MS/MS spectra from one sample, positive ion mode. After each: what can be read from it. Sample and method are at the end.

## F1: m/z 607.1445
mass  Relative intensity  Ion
127.0390  42  C6H7O3+
153.0181  999  C7H5O4+
179.0338  271  C9H7O4+
195.0287  121  C9H7O5+
243.0650  60  C14H11O4+
261.0755  99  C14H13O5+
271.0598  329  C15H11O5+
285.0756  64  C16H13O5+
287.0910  104  C16H15O5+
295.0605  39
303.0861  324  C16H15O6+
313.0703  834  C17H13O6+
355.0809  31
439.1020  140  C23H19O9+ loss of C8H8O4
481.1128  75  C25H21O10+ loss of C6H6O3
Annotation: Likely formula C31H26O13 ([M+H]+, ion C31H27O13+). Likely class: Flavonoids. tR 4.8 min.

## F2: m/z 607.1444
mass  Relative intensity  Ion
127.0392  45  C6H7O3+
153.0182  999  C7H5O4+
179.0337  268  C9H7O4+
195.0287  125  C9H7O5+
243.0650  46  C14H11O4+
261.0755  102  C14H13O5+
271.0599  276  C15H11O5+
285.0755  60  C16H13O5+
287.0912  118  C16H15O5+
295.0598  42  C17H11O5+
303.0861  338  C16H15O6+
313.0704  836  C17H13O6+
439.1020  155  C23H19O9+ loss of C8H8O4
481.1130  82  C25H21O10+ loss of C6H6O3
Annotation: Likely formula C31H26O13 ([M+H]+, ion C31H27O13+). tR 4.8 min.

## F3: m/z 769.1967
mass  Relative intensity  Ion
127.0388  41  C6H7O3+
153.0182  999  C7H5O4+
179.0340  223  C9H7O4+
181.0489  76  C9H9O4+
195.0292  155  C9H7O5+
243.0651  61  C14H11O4+
261.0753  105  C14H13O5+
271.0599  198  C15H11O5+
273.0758  36
285.0762  55  C16H13O5+
287.0909  119  C16H15O5+
303.0864  469  C16H15O6+
313.0705  788  C17H13O6+
329.1037  31
355.0819  62  C19H15O7+
439.1026  245  C23H19O9+
481.1139  160  C25H21O10+
747.4771  48
Annotation: Likely formula C37H36O18 ([M+H]+, ion C37H37O18+). tR 4.8 min.

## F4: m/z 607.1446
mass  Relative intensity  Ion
127.0389  46  C6H7O3+
153.0182  999  C7H5O4+
179.0338  260  C9H7O4+
181.0493  72  C9H9O4+
195.0289  91  C9H7O5+
243.0647  57  C14H11O4+
261.0746  82
271.0601  269  C15H11O5+
285.0750  59  C16H13O5+
287.0918  79  C16H15O5+
303.0864  327  C16H15O6+
313.0336  35
313.0702  712  C17H13O6+
355.0787  39
439.1014  125  C23H19O9+ loss of C8H8O4
481.1123  63  C25H21O10+ loss of C6H6O3
Annotation: Likely formula C31H26O13 ([M+H]+, ion C31H27O13+). tR 4.9 min.

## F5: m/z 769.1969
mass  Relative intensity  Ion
127.0391  136  C6H7O3+
153.0183  827  C7H5O4+
179.0341  207  C9H7O4+
181.0495  999  C9H9O4+
195.0288  131  C9H7O5+
271.0606  165  C15H11O5+
287.0982  120  C9H19O10+
303.0858  422  C16H15O6+
313.0700  815  C17H13O6+
317.1131  100
395.0764  367  C21H15O8+
407.0749  139  C22H15O8+
439.1034  341  C23H19O9+
449.0879  86  C24H17O9+
481.1119  193  C25H21O10+
557.1067  66  C30H21O11+
575.1235  90  C23H27O17+ loss of C14H10O
607.1436  288  C31H27O13+ loss of C6H10O5
Annotation: Likely formula C37H36O18 ([M+H]+, ion C37H37O18+). tR 4.9 min.

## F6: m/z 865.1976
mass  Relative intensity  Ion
127.0391  147  C6H7O3+
139.0387  175  C7H7O3+
153.0181  999  C7H5O4+
163.0390  173  C9H7O3+
181.0492  347  C9H9O4+
243.0649  219  C14H11O4+
381.0956  101  C21H17O7+
391.0826  88  C22H15O7+
403.0797  104  C23H15O7+
433.0907  263  C24H17O8+
445.0914  314  C25H17O8+
459.1082  238  C26H19O8+
461.1216  73  C26H21O8+
477.0815  79  C25H17O10+
487.1034  497  C27H19O9+
571.1202  145
595.1218  78  C33H23O11+
613.1350  87  C33H25O12+
Annotation: Composition C45H37O18+; not identified further. tR 4.9 min.

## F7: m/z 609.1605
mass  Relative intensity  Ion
127.0390  165  C6H7O3+
139.0389  125  C7H7O3+
181.0494  67  C9H9O4+
273.0754  653  C15H13O5+
287.0910  44  C16H15O5+
303.0859  999  C16H15O6+
315.0859  294  C17H15O6+
423.1070  54  C23H19O8+ loss of C8H10O5
441.1176  46  C23H21O9+ loss of C8H8O4
Annotation: Likely formula C31H28O13 ([M+H]+, ion C31H29O13+). tR 4.9 min.

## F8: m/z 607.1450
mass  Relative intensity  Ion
127.0393  95  C6H7O3+
153.0181  999  C7H5O4+
179.0336  266  C9H7O4+
181.0490  203  C9H9O4+
195.0287  115  C9H7O5+
261.0753  75  C14H13O5+
271.0594  227  C15H11O5+
287.0905  94  C16H15O5+
299.0542  45  C16H11O6+
303.0861  372  C16H15O6+
313.0703  828  C17H13O6+
355.0803  42  C19H15O7+
395.0780  80  C21H15O8+
407.0747  61  C22H15O8+
439.1022  369  C23H19O9+ loss of C8H8O4
481.1124  185  C25H21O10+ loss of C6H6O3
575.1209  38
607.1381  46  C31H27O13+ precursor
Annotation: Likely formula C31H26O13 ([M+H]+, ion C31H27O13+). tR 4.9 min.

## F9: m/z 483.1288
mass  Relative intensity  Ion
127.0391  172  C6H7O3+
139.0390  78  C7H7O3+
181.0495  48  C9H9O4+
273.0755  999  C15H13O5+
287.0909  40  C16H15O5+ loss of C9H8O5
297.0757  42  C17H13O5+ loss of C8H10O5
303.0860  523  C16H15O6+ loss of C9H8O4
315.0859  318  C17H15O6+ loss of C8H8O4
Annotation: Composition C25H23O10+; not identified further. tR 4.9 min.

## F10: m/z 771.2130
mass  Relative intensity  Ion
127.0391  136  C6H7O3+
139.0390  106  C7H7O3+
151.0392  33
181.0495  79  C9H9O4+
205.0495  31
235.0598  43  C12H11O5+
273.0756  639  C15H13O5+
287.0911  47  C16H15O5+
303.0861  999  C16H15O6+
315.0860  555  C17H15O6+
423.1062  47  C23H19O8+
441.1179  117  C23H21O9+
Annotation: Composition C37H39O18+; not identified further. tR 4.9 min.

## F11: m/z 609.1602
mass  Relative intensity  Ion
127.0390  160  C6H7O3+
139.0389  116  C7H7O3+
181.0494  63  C9H9O4+
273.0754  635  C15H13O5+
287.0911  43  C16H15O5+
303.0860  999  C16H15O6+
315.0859  304  C17H15O6+
423.1069  54  C23H19O8+ loss of C8H10O5
441.1178  53  C23H21O9+ loss of C8H8O4
Annotation: Likely formula C31H28O13 ([M+H]+, ion C31H29O13+). tR 4.9 min.

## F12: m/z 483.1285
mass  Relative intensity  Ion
127.0391  193  C6H7O3+
139.0390  77  C7H7O3+
181.0494  47  C9H9O4+
255.0646  30
273.0755  999  C15H13O5+
287.0910  45  C16H15O5+ loss of C9H8O5
297.0750  38
303.0861  585  C16H15O6+ loss of C9H8O4
315.0859  365  C17H15O6+ loss of C8H8O4
Annotation: Composition C25H23O10+; not identified further. tR 4.9 min.

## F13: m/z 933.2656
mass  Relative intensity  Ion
127.0391  133  C6H7O3+
139.0390  95  C7H7O3+
151.0389  31
181.0496  51  C9H9O4+
205.0493  33
235.0598  34
273.0755  559  C15H13O5+
287.0915  50  C16H15O5+
303.0862  999  C16H15O6+
315.0860  736  C17H15O6+
357.0970  39
423.1088  54  C23H19O8+
441.1182  206  C23H21O9+
483.1277  82  C25H23O10+
Annotation: Composition C43H49O23+; not identified further. tR 4.9 min.

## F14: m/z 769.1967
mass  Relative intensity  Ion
127.0389  40
153.0181  171  C7H5O4+
179.0341  31
181.0494  824  C9H9O4+
303.0862  74  C16H15O6+
313.0705  101  C17H13O6+
353.0658  30
395.0759  341  C21H15O8+
407.0758  175  C22H15O8+
427.1024  173  C22H19O9+
439.1020  223  C23H19O9+
449.0861  96  C24H17O9+
481.1130  91  C25H21O10+
557.1080  38
589.1330  109  C31H25O12+ loss of C6H12O6
607.1440  999  C31H27O13+ loss of C6H10O5
Annotation: Likely formula C37H36O18 ([M+H]+, ion C37H37O18+). tR 4.9 min.

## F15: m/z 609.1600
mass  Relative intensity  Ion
127.0391  151  C6H7O3+
139.0392  117  C7H7O3+
181.0496  63  C9H9O4+
273.0756  624  C15H13O5+
287.0922  43  C16H15O5+
303.0861  999  C16H15O6+
315.0860  309  C17H15O6+
423.1059  47  C23H19O8+ loss of C8H10O5
441.1168  45  C23H21O9+ loss of C8H8O4
Annotation: Likely formula C31H28O13 ([M+H]+, ion C31H29O13+). tR 4.9 min.

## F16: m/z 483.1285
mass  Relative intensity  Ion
127.0391  191  C6H7O3+
139.0391  74  C7H7O3+
181.0491  56  C9H9O4+
273.0755  999  C15H13O5+
287.0907  53  C16H15O5+ loss of C9H8O5
297.0758  43  C17H13O5+ loss of C8H10O5
303.0861  600  C16H15O6+ loss of C9H8O4
315.0861  351  C17H15O6+ loss of C8H8O4
423.1071  30
Annotation: Composition C25H23O10+; not identified further. tR 4.9 min.

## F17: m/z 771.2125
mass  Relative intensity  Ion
79.9089  44
127.0391  128  C6H7O3+
139.0388  72  C7H7O3+
153.0187  80  C7H5O4+
181.0500  269  C9H9O4+
182.0536  52
183.0556  49
235.0605  74  C12H11O5+
245.0879  46  C7H17O9+
273.0758  661  C15H13O5+
303.0864  999  C16H15O6+
315.0854  473  C17H15O6+
396.0796  56
411.0698  99  C21H15O9+
441.1182  90  C23H21O9+
538.9329  43
609.1473  80  C27H29O16+ loss of C10H10O2
747.2114  97
Annotation: Composition C37H39O18+; not identified further. Likely class: Flavonoids. tR 4.9 min.

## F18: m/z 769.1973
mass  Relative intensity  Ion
127.0391  38
153.0184  99  C7H5O4+
181.0495  788  C9H9O4+
303.0852  48  C16H15O6+
313.0703  47  C17H13O6+
395.0761  309  C21H15O8+
407.0760  166  C22H15O8+
427.1016  141  C22H19O9+
439.1026  216  C23H19O9+
449.0848  82
481.1133  70  C25H21O10+
557.1083  31
589.1339  121  C31H25O12+ loss of C6H12O6
607.1444  999  C31H27O13+ loss of C6H10O5
Annotation: Likely formula C37H36O18 ([M+H]+, ion C37H37O18+). tR 4.9 min.

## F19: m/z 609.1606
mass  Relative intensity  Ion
127.0392  234  C6H7O3+
139.0389  126  C7H7O3+
153.0183  65  C7H5O4+
181.0497  68  C9H9O4+
231.0496  44  C9H11O7+
273.0754  658  C15H13O5+
287.0896  47
303.0499  415  C15H11O7+
303.0862  999  C16H15O6+
315.0858  330  C17H15O6+
357.0969  38
423.1078  59  C23H19O8+ loss of C8H10O5
441.1169  66  C23H21O9+ loss of C8H8O4
Annotation: Likely formula C31H28O13 ([M+H]+, ion C31H29O13+). Likely class: Flavonoids. tR 4.9 min.

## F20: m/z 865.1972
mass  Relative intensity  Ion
123.0442  83  C7H7O2+
127.0390  203  C6H7O3+
153.0181  999  C7H5O4+
163.0388  107  C9H7O3+
165.0552  84  C9H9O3+
181.0493  223  C9H9O4+
391.0807  121  C22H15O7+
395.0750  122  C21H15O8+
403.0813  131  C23H15O7+
407.0755  99  C22H15O8+
433.0910  113  C24H17O8+
445.0903  318  C25H17O8+
449.0890  93  C24H17O9+
487.1014  393  C27H19O9+
529.1132  100  C29H21O10+
571.1215  120  C31H23O11+
595.1220  102  C33H23O11+
613.1345  98  C33H25O12+
Annotation: Composition C45H37O18+; not identified further. tR 5.0 min.

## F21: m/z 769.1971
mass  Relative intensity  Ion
153.0177  101  C7H5O4+
181.0494  999  C9H9O4+
353.0652  33
395.0756  317  C21H15O8+
407.0752  135  C22H15O8+
427.1007  133  C22H19O9+
439.1019  159  C23H19O9+
449.0864  53  C24H17O9+
481.1169  31
589.1324  60  C31H25O12+ loss of C6H12O6
607.1439  365  C31H27O13+ loss of C6H10O5
Annotation: Likely formula C37H36O18 ([M+H]+, ion C37H37O18+). tR 5.0 min.

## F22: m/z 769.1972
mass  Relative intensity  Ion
127.0392  37
153.0182  94  C7H5O4+
181.0495  999  C9H9O4+
353.0654  31
395.0758  327  C21H15O8+
407.0761  144  C22H15O8+
427.1017  122  C22H19O9+
439.1023  164  C23H19O9+
449.0876  62  C24H17O9+
481.1164  32
589.1334  60  C31H25O12+ loss of C6H12O6
607.1442  405  C31H27O13+ loss of C6H10O5
Annotation: Likely formula C37H36O18 ([M+H]+, ion C37H37O18+). tR 5.0 min.

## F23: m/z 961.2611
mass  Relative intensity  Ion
153.0181  999  C7H5O4+
245.0443  579  C13H9O5+
259.0595  67  C14H11O5+
277.0705  37
287.0550  521  C15H11O6+
301.0722  38
319.0809  646  C16H15O7+
335.3189  37
335.3525  43
335.3868  32
481.1358  36
746.2958  31
Annotation: Composition C44H49O24+; not identified further. tR 5.0 min.

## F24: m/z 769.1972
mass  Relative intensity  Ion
127.0392  53  C6H7O3+
153.0180  92  C7H5O4+
181.0494  999  C9H9O4+
353.0652  43  C19H13O7+
395.0757  349  C21H15O8+
407.0768  142  C22H15O8+
427.1027  150  C22H19O9+
439.1025  160  C23H19O9+
449.0865  71  C24H17O9+
453.1172  34
589.1296  54
607.1439  394  C31H27O13+ loss of C6H10O5
Annotation: Likely formula C37H36O18 ([M+H]+, ion C37H37O18+). tR 5.0 min.

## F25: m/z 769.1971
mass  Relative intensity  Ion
93.0371  31
153.0183  120  C7H5O4+
181.0495  999  C9H9O4+
303.0476  37
395.0746  296  C21H15O8+
407.0761  172  C22H15O8+
427.1034  104  C22H19O9+
439.1032  180  C23H19O9+
449.0858  63  C24H17O9+
481.1130  71  C25H21O10+
516.8104  39
589.1317  59  C31H25O12+ loss of C6H12O6
607.1430  347  C31H27O13+ loss of C6H10O5
Annotation: Likely formula C37H36O18 ([M+H]+, ion C37H37O18+). tR 5.0 min.

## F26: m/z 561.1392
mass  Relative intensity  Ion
127.0390  44  C6H7O3+
153.0182  999  C7H5O4+
241.0857  165  C15H13O3+
267.0651  112  C16H11O4+
309.0755  193  C18H13O5+
393.0966  490  C22H17O7+ loss of C8H8O4
417.0966  119  C24H17O7+ loss of C6H8O4
435.1074  198  C24H19O8+ loss of C6H6O3
Annotation: Likely formula C30H24O11 ([M+H]+, ion C30H25O11+). tR 5.1 min.

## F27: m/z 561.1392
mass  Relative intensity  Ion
153.0182  999  C7H5O4+
181.0502  36
206.1554  31
241.0859  186  C15H13O3+
267.0649  96  C16H11O4+
309.0757  195  C18H13O5+
319.1290  49
393.0961  533  C22H17O7+ loss of C8H8O4
417.0959  129  C24H17O7+ loss of C6H8O4
435.1077  223  C24H19O8+ loss of C6H6O3
561.1401  30  C30H25O11+ precursor
Annotation: Likely formula C30H24O11 ([M+H]+, ion C30H25O11+). tR 5.1 min.

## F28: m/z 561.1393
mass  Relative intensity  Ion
127.0392  96  C6H7O3+
153.0182  999  C7H5O4+
181.0499  152  C9H9O4+
206.1533  113
227.0703  63  C14H11O3+
241.0851  189  C15H13O3+
255.0648  34
267.0651  120  C16H11O4+
283.1075  39
301.1190  66
309.0751  177  C18H13O5+
319.1277  154
329.1130  38
393.0968  462  C22H17O7+ loss of C8H8O4
399.1914  83
417.0958  114  C24H17O7+ loss of C6H8O4
435.1064  177  C24H19O8+ loss of C6H6O3
Annotation: Likely formula C30H24O11 ([M+H]+, ion C30H25O11+). tR 5.1 min.

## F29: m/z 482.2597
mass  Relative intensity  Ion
147.1168  100  C11H15+
165.1274  125  C11H17O+
183.1378  31
229.1435  71  C12H21O4+
267.1589  347
285.1695  999  C15H25O5+ loss of C6H15NO6
Annotation: Likely formula C21H36O11 ([M+NH4]+, ion C21H40NO11+). tR 5.2 min.

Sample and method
Species: Malus domestica
MS platform: Orbitrap Fusion
Setting: botanical garden, adult live plants
Material: leaf
Project: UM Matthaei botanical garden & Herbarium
